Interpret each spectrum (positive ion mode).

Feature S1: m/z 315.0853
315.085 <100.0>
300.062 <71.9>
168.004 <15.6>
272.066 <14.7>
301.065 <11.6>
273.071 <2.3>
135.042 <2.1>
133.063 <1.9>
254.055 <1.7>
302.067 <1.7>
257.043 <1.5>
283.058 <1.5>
[M+H]+ of C17H14O6: Pectolinarigenin, COc1ccc(-c2cc(=O)c3c(O)c(OC)c(O)cc3o2)cc1, or an isomer much like it. Eluted at 331 s.
Ranked candidates for C17H14O6 [M+H]+: 0.47 Pectolinarigenin, COc1ccc(-c2cc(=O)c3c(O)c(OC)c(O)cc3o2)cc1 | 0.07 ladanein, COc1ccc(-c2cc(=O)c3c(O)c(O)c(OC)cc3o2)cc1 | 0.46 other

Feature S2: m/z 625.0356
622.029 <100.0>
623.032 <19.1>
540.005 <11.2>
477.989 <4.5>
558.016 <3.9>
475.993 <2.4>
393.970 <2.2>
No confident match or formula. Eluted at 123 s.

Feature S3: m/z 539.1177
279.063 <100.0> = C17H11O4+
295.059 <93.3> = C17H11O5+
251.069 <72.4> = C16H11O3+
139.037 <49.1> = C7H7O3+
223.073 <41.2> = C15H11O2+
341.065 <40.8>
249.054 <36.5> = C16H9O3+
297.073 <35.8> = C17H13O5+
233.056 <26.3> = C16H9O2+
187.037 <22.9> = C11H7O3+
253.046 <21.7> = C15H9O4+
313.070 <21.6>
181.048 <20.7> = C9H9O4+
137.021 <18.1> = C7H5O3+
277.048 <17.8> = C17H9O4+
267.064 <16.3> = C16H11O4+
280.066 <16.0>
296.062 <15.7>
261.054 <15.6> = C17H9O3+
135.042 <14.9> = C8H7O2+
163.037 <14.1> = C9H7O3+
252.073 <13.5>
269.078 <11.9> = C16H13O4+
323.052 <10.6> = C18H11O6+
203.030 <9.9> = C11H7O4+
342.070 <9.1>
159.043 <8.9> = C10H7O2+
262.056 <8.0>
[M+H]+ of C27H22O12: Lithospermic acid, O=C(C=Cc1ccc(O)c2c1C(C(=O)O)C(c1ccc(O)c(O)c1)O2)OC(Cc1ccc(O)c(O)c1)C(=O)O, or an isomer much like it. Eluted at 222 s.
Ranked candidates for C27H22O12 [M+H]+: 0.19 Lithospermic acid, O=C(C=Cc1ccc(O)c2c1C(C(=O)O)C(c1ccc(O)c(O)c1)O2)OC(Cc1ccc(O)c(O)c1)C(=O)O | 0.11 O=C(O)C=Cc1ccc(O)c2c1C(C(=O)OC(Cc1ccc(O)c(O)c1)C(=O)O)C(c1ccc(O)c(O)c1)O2 | 0.03 O=C(O)C=Cc1ccc(O)c(O)c1C(=Cc1ccc(O)c(O)c1)C(=O)OC(Cc1ccc(O)c(O)c1)C(=O)O | 0.67 other

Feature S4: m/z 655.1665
317.064 <100.0> = C16H13O7+
318.068 <16.7>
177.053 <13.6> = C10H9O3+
302.040 <8.1>
145.027 <2.7>
319.069 <2.6>
Composition C32H31O15+; not identified further. Eluted at 271 s.

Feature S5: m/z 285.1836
215.105 <100.0> = C14H15O2+ (loss of C5H10)
197.095 <35.4> = C14H13O+ (loss of C5H12O)
173.058 <33.1> = C11H9O2+
225.126 <28.7> = C16H17O+ (loss of C3H8O)
267.173 <22.0> = C19H23O+ (loss of H2O)
200.082 <20.3>
285.184 <16.8> = precursor
169.100 <15.7> = C13H13+
229.121 <15.1> = C15H17O2+ (loss of C4H8)
243.136 <14.6> = C16H19O2+ (loss of C3H6)
216.109 <14.3>
191.105 <13.4> = C12H15O2+ (loss of C7H10)
183.079 <12.8> = C13H11O+
242.129 <10.7>
227.105 <10.6> = C15H15O2+ (loss of C4H10)
197.131 <8.2> = C15H17+ (loss of C4H8O2)
211.110 <8.1> = C15H15O+ (loss of C4H10O)
149.058 <7.6> = C9H9O2+
187.074 <7.4> = C12H11O2+ (loss of C7H14)
169.064 <7.2> = C12H9O+
201.088 <6.7>
217.120 <6.6> = C14H17O2+ (loss of C5H8)
155.084 <5.8> = C12H11+
203.105 <5.5> = C13H15O2+ (loss of C6H10)
198.098 <5.0>
209.095 <5.0>
183.115 <4.9> = C14H15+
157.063 <4.7> = C11H9O+
Composition C19H25O2+; not identified further. Eluted at 394 s.

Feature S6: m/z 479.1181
317.065 <100.0> = C16H13O7+
302.041 <36.0>
318.068 <18.9>
303.045 <5.6>
319.070 <2.4>
Composition C22H23O12+; not identified further. Likely class: Flavonoids. Eluted at 238 s.

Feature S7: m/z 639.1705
301.070 <100.0> = C16H13O6+
302.072 <19.4>
177.054 <18.5> = C10H9O3+
286.046 <8.3>
287.051 <3.4>
145.026 <2.4>
178.057 <2.1>
Composition C32H31O14+; not identified further. Likely class: Flavonoids. Eluted at 282 s.

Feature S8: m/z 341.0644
223.074 <100.0> = C15H11O2+
233.059 <62.8> = C16H9O2+
279.064 <47.1> = C17H11O4+ (loss of CH2O3)
251.070 <46.3> = C16H11O3+ (loss of C2H2O4)
205.062 <38.4> = C15H9O+
249.052 <33.4> = C16H9O3+ (loss of C2H4O4)
295.057 <26.2> = C17H11O5+ (loss of CH2O2)
221.058 <26.2> = C15H9O2+
187.039 <26.0> = C11H7O3+
267.066 <20.1>
277.049 <19.7> = C17H9O4+ (loss of CH2O2 + H2O)
91.052 <17.2> = C7H7+
137.021 <17.0> = C7H5O3+
253.050 <16.9> = C15H9O4+ (loss of C3H4O3)
131.047 <15.4> = C9H7O+
261.055 <15.3> = C17H9O3+ (loss of CH4O4)
177.070 <13.5> = C14H9+
163.035 <12.1>
159.041 <12.1> = C10H7O2+
209.009 <12.0>
225.050 <11.8>
103.055 <11.3> = C8H7+
239.077 <11.2>
227.018 <9.5> = C9H7O7+
123.041 <9.3>
193.065 <8.7> = C14H9O+
224.077 <8.1>
188.044 <7.9>
Composition C18H13O7+; not identified further. Eluted at 220 s.
Ranked candidates: 0.30 Przewalskinic acid A, O=C(O)C=Cc1ccc(O)c2c1C(C(=O)O)C(c1ccc(O)c(O)c1)O2 as [M+H-H2O]+ | 0.07 Salvianolic acid G, O=C(O)C1Cc2ccc(O)c3c2C(=Cc2ccc(O)c(O)c2O3)C1=O as [M+H]+ | 0.04 O=C(O)C=Cc1ccc(O)c(O)c1C(=Cc1ccc(O)c(O)c1)C(=O)O as [M+H-H2O]+ | 0.59 other

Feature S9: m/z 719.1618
323.054 <100.0>
295.059 <74.8> = C17H11O5+
181.048 <73.3> = C9H9O4+ (piece *C(Cc1ccc(O)c(O)c1)C(=O)O)
139.037 <41.8> = C7H7O3+
521.107 <20.4>
324.058 <19.9>
135.042 <18.4> = C8H7O2+
296.062 <15.3>
163.037 <12.6> = C9H7O3+ caffeoyl acylium
341.065 <12.3>
277.048 <7.8> = C17H9O4+
297.072 <6.7>
522.109 <6.4>
253.048 <6.3> = C15H9O4+
182.052 <6.1>
313.069 <5.9> = C17H13O6+
281.043 <5.5> = C16H9O5+
203.033 <5.4> = C11H7O4+
493.113 <5.2>
231.028 <5.0> = C12H7O5+
325.065 <4.4>
267.064 <4.0> = C16H11O4+
279.064 <3.9> = C17H11O4+
249.053 <3.8> = C16H9O3+
140.040 <3.1>
411.071 <2.9>
213.017 <2.6>
342.067 <2.5>
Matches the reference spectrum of Salvianolic acid B. Formula C36H30O16, ion [M+H]+, structure O=C(C=Cc1ccc(O)c2c1C(C(=O)OC(Cc1ccc(O)c(O)c1)C(=O)O)C(c1ccc(O)c(O)c1)O2)OC(Cc1ccc(O)c(O)c1)C(=O)O. Class: 2-arylbenzofuran flavonoids. Eluted at 239 s.

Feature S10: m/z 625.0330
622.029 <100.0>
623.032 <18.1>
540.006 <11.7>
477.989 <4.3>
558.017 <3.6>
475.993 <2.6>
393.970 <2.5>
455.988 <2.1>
Unassigned. Eluted at 88 s.

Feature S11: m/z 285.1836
215.105 <100.0> = C14H15O2+ (loss of C5H10)
197.094 <39.3> = C14H13O+ (loss of C5H12O)
173.058 <34.9> = C11H9O2+
225.126 <28.8> = C16H17O+ (loss of C3H8O)
267.173 <21.4> = C19H23O+ (loss of H2O)
200.082 <20.5>
285.183 <19.2> = precursor
169.100 <15.7> = C13H13+
229.120 <15.0> = C15H17O2+ (loss of C4H8)
216.109 <14.3>
183.079 <13.3> = C13H11O+
243.136 <13.2> = C16H19O2+ (loss of C3H6)
191.105 <12.7> = C12H15O2+ (loss of C7H10)
242.129 <10.8>
187.074 <9.9> = C12H11O2+ (loss of C7H14)
227.105 <9.3> = C15H15O2+ (loss of C4H10)
169.063 <8.4> = C12H9O+
149.058 <8.0> = C9H9O2+
155.084 <7.9> = C12H11+
197.131 <7.8> = C15H17+ (loss of C4H8O2)
201.088 <7.7>
217.120 <7.1> = C14H17O2+ (loss of C5H8)
203.105 <6.2> = C13H15O2+ (loss of C6H10)
211.110 <6.0> = C15H15O+ (loss of C4H10O)
182.071 <5.8>
174.062 <5.4>
198.099 <5.4>
157.064 <5.0> = C11H9O+
Level 3: related to the [M+H]+ ion of carnosol, CC(C)c1cc2c(c(O)c1O)C13CCCC(C)(C)C1CC2OC3=O, with -CH2O2 (-46.0055 Da). So [M+H]+ of C19H24O2. The scaffold is a hypothesis. Eluted at 396 s.

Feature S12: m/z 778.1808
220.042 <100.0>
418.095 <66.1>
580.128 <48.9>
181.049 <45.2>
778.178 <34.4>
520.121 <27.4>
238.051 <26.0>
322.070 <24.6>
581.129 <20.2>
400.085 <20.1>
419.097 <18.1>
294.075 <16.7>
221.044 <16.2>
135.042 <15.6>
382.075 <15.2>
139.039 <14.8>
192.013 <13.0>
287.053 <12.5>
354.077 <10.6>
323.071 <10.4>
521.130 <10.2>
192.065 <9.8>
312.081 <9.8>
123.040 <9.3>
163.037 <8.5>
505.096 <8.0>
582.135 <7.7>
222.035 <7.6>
No confident match or formula. Eluted at 277 s.

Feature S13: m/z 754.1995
181.048 <100.0> = C9H9O4+
323.054 <80.8> = C18H11O6+
383.074 <77.1> = C20H15O8+
579.111 <74.9> = C29H23O13+
163.037 <63.6> = C9H7O3+
295.060 <48.1>
521.109 <45.0> = C20H25O16+
139.037 <44.9> = C7H7O3+
185.021 <27.4>
221.042 <23.8> = C11H9O5+
135.043 <20.1> = C8H7O2+
381.057 <20.0> = C20H13O8+
324.057 <19.3>
561.102 <16.7>
399.066 <14.4>
341.064 <12.5>
493.110 <10.7>
182.051 <9.9>
522.111 <8.7>
201.015 <8.5>
296.064 <8.3>
415.037 <8.0>
580.114 <7.0>
239.068 <6.7> = C15H11O3+
277.047 <6.4> = C17H9O4+
397.026 <6.1>
297.076 <6.1>
203.036 <5.4>
Composition C36H36NO17+; not identified further. Eluted at 241 s.

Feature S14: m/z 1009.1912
505.098 <100.0>
287.054 <35.5> = C15H11O6+
506.102 <31.8>
288.059 <5.7>
507.101 <4.4>
Composition C46H41O26+; not identified further. Likely class: Flavonoids. Eluted at 276 s.

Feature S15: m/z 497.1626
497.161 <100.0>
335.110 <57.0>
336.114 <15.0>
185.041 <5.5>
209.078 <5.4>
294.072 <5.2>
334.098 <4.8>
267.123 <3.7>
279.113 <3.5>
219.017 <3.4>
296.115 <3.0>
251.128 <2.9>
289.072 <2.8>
Level 2: 4-Allyl-o-phenylenebis(beta-D-glucopyranoside) | C21H30O12 | [M+Na]+ | C=CCc1ccc(OC2OC(CO)C(O)C(O)C2O)c(OC2OC(CO)C(O)C(O)C2O)c1 No standard was run, so an isomer is possible. Eluted at 209 s.

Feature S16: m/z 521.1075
295.059 <100.0> = C17H11O5+
139.037 <74.5> = C7H7O3+
323.054 <53.1> = C18H11O6+
135.042 <31.2> = C8H7O2+
277.048 <28.3> = C17H9O4+
249.054 <23.2> = C16H9O3+
163.038 <21.9> = C9H7O3+
253.048 <20.3> = C15H9O4+
296.062 <19.0>
181.048 <19.0> = C9H9O4+
281.043 <18.7> = C16H9O5+
267.064 <16.5> = C16H11O4+
279.064 <11.7> = C17H11O4+
324.058 <11.4>
111.042 <9.7> = C6H7O2+
251.068 <9.0> = C16H11O3+
140.041 <7.7>
278.054 <7.6>
225.053 <7.2> = C14H9O3+
203.032 <7.1> = C11H7O4+
221.058 <6.8> = C15H9O2+
297.071 <5.7> = C17H13O5+
187.037 <5.2> = C11H7O3+
93.032 <4.9> = C6H5O+
305.044 <4.6>
268.069 <4.5>
255.062 <4.4> = C15H11O4+
223.074 <4.3> = C15H11O2+
Ion C27H21O11+, likely [M+H]+ of C27H20O11; structure open. Eluted at 240 s.
Ranked candidates for C27H22O12 [M+H-H2O]+: 0.09 Lithospermic acid, O=C(C=Cc1ccc(O)c2c1C(C(=O)O)C(c1ccc(O)c(O)c1)O2)OC(Cc1ccc(O)c(O)c1)C(=O)O | 0.08 O=C(O)C=Cc1ccc(O)c2c1C(C(=O)OC(Cc1ccc(O)c(O)c1)C(=O)O)C(c1ccc(O)c(O)c1)O2 | 0.83 other

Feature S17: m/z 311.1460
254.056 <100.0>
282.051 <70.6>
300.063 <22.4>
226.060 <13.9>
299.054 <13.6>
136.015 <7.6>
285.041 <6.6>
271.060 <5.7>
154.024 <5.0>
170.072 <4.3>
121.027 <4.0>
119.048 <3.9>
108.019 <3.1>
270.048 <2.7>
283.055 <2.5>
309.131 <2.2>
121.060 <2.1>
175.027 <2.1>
No annotation. Eluted at 325 s.

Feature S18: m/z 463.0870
287.053 <100.0> = C15H11O6+
301.069 <19.7> = C16H13O6+
288.056 <16.2>
303.049 <10.6> = C15H11O7+
304.055 <2.5>
163.038 <2.4>
289.058 <2.3>
335.151 <2.2>
Composition C21H19O12+; not identified further. Likely class: Flavonoids. Eluted at 232 s.
Ranked candidates: 0.10 O=C(O)C1OC(Oc2cc3c(O)cc(O)cc3[o+]c2-c2ccc(O)c(O)c2)C(O)C(O)C1O as [M]+ | 0.05 O=C(O)C1OC(Oc2cc(O)c3cc(O)c(-c4ccc(O)c(O)c4)[o+]c3c2)C(O)C(O)C1O as [M]+ | 0.04 Luteolin 7-glucuronide, O=C(O)C1OC(Oc2cc(O)c3c(=O)cc(-c4ccc(O)c(O)c4)oc3c2)C(O)C(O)C1O as [M+H]+ | 0.81 other

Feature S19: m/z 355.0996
163.037 <100.0> = C9H7O3+
145.027 <13.0> = C9H5O2+
135.041 <10.2> = C8H7O2+
117.032 <6.9> = C8H5O+
89.038 <3.9> = C7H5+
164.041 <3.8>
C16H18O9, seen as [M+H]+. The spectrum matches Chlorogenic Acid, O=C(C=Cc1ccc(O)c(O)c1)OC1CC(O)(C(=O)O)CC(O)C1O (MSI level 2). Alternative with the same formula: Cryptochlorogenic acid (O=C(C=Cc1ccc(O)c(O)c1)OC1C(O)CC(O)(C(=O)O)CC1O). Eluted at 151 s.

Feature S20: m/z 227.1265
149.094 <100.0> = C10H13O+ (loss of C2H6O3)
131.084 <98.3> = C10H11+ (loss of C2H8O4)
107.084 <51.0> = C8H11+
91.052 <43.9> = C7H7+
145.100 <42.4> = C11H13+ (loss of CH6O4)
105.068 <34.8> = C8H9+
121.100 <32.8> = C9H13+
93.068 <28.6> = C7H9+
79.053 <26.3> = C6H7+
163.110 <22.8> = C11H15O+ (loss of CH2O2 + H2O)
119.084 <20.8> = C9H11+
121.063 <17.9> = C8H9O+
167.105 <17.3> = C10H15O2+ (piece *C1CCC(=O)C1CC=CCCO)
107.048 <16.4> = C7H7O+
129.069 <16.2> = C10H9+ (loss of C2H10O4)
191.104 <15.3> = C12H15O2+ (loss of 2 H2O)
137.095 <14.5> = C9H13O+ (loss of C3H6O3)
117.068 <12.3> = C9H9+
165.090 <11.4> = C10H13O2+ (loss of C2H6O2)
147.079 <10.4> = C10H11O+ (loss of C2H8O3)
132.086 <10.0>
109.063 <8.5> = C7H9O+
95.048 <8.5> = C6H7O+
97.063 <8.3> = C6H9O+
103.052 <8.1> = C8H7+
130.076 <7.1>
123.080 <6.8> = C8H11O+
116.061 <6.5>
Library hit: 12-hydroxyjasmonic acid; C12H18O4; [M+H]+; O=C(O)CC1CCC(=O)C1CC=CCCO. A positional isomer or stereoisomer could give the same spectrum. Eluted at 191 s.

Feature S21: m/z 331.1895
215.105 <100.0> = C14H15O2+
285.184 <49.8> = C19H25O2+ (loss of CH2O2)
267.173 <36.1> = C19H23O+ (loss of CH2O2 + H2O)
225.126 <32.5> = C16H17O+
191.105 <28.8> = C12H15O2+
243.137 <25.5> = C16H19O2+ (loss of C4H8O2)
197.095 <25.5> = C14H13O+
173.058 <24.4> = C11H9O2+
229.121 <18.5> = C15H17O2+
216.109 <14.6>
203.105 <11.7> = C13H15O2+
217.120 <11.0> = C14H17O2+
205.121 <10.9> = C13H17O2+
149.058 <9.7> = C9H9O2+
286.187 <9.1>
183.079 <8.7> = C13H11O+
187.074 <8.2> = C12H11O2+
165.090 <7.7> = C10H13O2+
169.100 <7.2> = C13H13+
242.129 <6.8>
268.177 <6.8>
211.110 <6.7> = C15H15O+
245.152 <6.3> = C16H21O2+ (loss of C4H6O2)
200.082 <5.8>
163.074 <5.4>
185.094 <5.3>
175.074 <5.0> = C11H11O2+
226.130 <4.9>
[M+H]+, C20H26O4, CC(C)c1cc2c(c(O)c1O)C13CCCC(C)(C)C1CC2OC3=O, carnosol [level 2]. Eluted at 393 s.

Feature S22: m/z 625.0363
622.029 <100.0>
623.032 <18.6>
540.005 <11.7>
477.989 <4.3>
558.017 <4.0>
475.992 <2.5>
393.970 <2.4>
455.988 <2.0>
Unassigned. Eluted at 64 s.

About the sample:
Source given for the study: food metagenome
Instrument: maXis
This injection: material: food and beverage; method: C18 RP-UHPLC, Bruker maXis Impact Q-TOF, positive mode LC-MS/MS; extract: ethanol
Study: Global Foodomics dataset 3500
